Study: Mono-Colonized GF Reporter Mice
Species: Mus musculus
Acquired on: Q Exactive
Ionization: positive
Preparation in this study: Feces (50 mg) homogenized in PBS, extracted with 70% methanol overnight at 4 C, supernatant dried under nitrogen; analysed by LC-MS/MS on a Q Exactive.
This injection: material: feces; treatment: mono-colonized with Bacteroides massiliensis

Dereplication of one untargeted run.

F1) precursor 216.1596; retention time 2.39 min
strong (>30%): 95.0857 [C7H11+] 97.0649 [C6H9O+] 109.1014 [C8H13+] 123.0808 155.1069 [C9H15O2+ (loss of C2H7NO)]
medium (5-30%): 111.0808 [C7H11O+] 121.1015 124.0843 137.0965 [C9H13O+ (loss of C2H9NO2)] 139.0760 [C8H11O2+ (loss of C3H11NO)] 153.0912 [C9H13O2+ (loss of C2H9NO)] 165.0912 181.0862 201.1130
Call: C11H22NO3+; most likely C11H18O3 as [M+NH4]+. No structure assigned.

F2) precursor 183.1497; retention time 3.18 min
strong (>30%): 72.0811 [C4H10N+] 113.9639
medium (5-30%): 57.0704 [C4H9+] 123.0807 131.9746 141.9589 156.1385 [C9H18NO+ (loss of HCN)] 159.9693
weak (<5%): 72.9374 73.0844 84.9599 95.0856 [C7H11+ (loss of C3H8N2O)] 121.1014 123.1170
Call: C10H19N2O+; most likely C10H18N2O as [M+H]+. No structure assigned.

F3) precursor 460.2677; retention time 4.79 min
strong (>30%): 119.0858 [C9H11+]
medium (5-30%): 69.0338 [C4H5O+] 95.0856 [C7H11+] 97.0649 [C6H9O+] 99.0442 [C5H7O2+] 101.0598 [C5H9O2+] 107.0857 [C8H11+] 109.1015 [C8H13+] 113.0599 [C6H9O2+] 120.0892 121.1015 123.0808 135.0808 [C9H11O+]
weak (<5%): 111.0807 [C7H11O+]
Call: C25H35N5NaO2+ fits the precursor and fragments; [M+Na]+ of C25H35N5O2. Structure not assigned.

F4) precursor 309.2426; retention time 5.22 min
strong (>30%): 69.0703 [C5H9+] 83.0857 [C6H11+] 90.9767 95.0856 [C7H11+] 97.1013 [C7H13+] 109.1014 [C8H13+] 111.1171 [C8H15+] 137.0966 [C9H13O+] 155.1070 [C9H15O2+]
medium (5-30%): 97.0650 [C6H9O+] 113.0600 [C6H9O2+] 121.1015 123.0808 123.1171 [C9H15+]
Call: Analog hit: FA 21:1;O2 | [M+H-H2O]+ | delta -30.0470 | -C2H6. 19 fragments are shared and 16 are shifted. That gives C19H33O3+. The formula is firmer than the structure.

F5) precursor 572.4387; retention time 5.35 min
strong (>30%): 89.0598 [C4H9O2+] 133.0863 [C6H13O3+]
medium (5-30%): 57.0705 [C4H9+] 71.0860 [C5H11+] 73.0652 [C4H9O+] 85.1015 [C6H13+] 91.8895 95.0858 [C7H11+] 111.0806 [C7H11O+] 113.0602 [C6H9O2+] 121.1017 123.0809 229.2168 [C14H29O2+] 313.2738 [C19H37O3+]
Call: C28H62NO10+; most likely C28H58O10 as [M+NH4]+. No structure assigned. Class: Organooxygen compounds.
Structure candidates for C28H58O10 [M+NH4]+, most likely first: CCCCCCCCCCOCCOCCOCCOCCOCCOCCOCCOCCOCCO: 0.44 | something else: 0.56
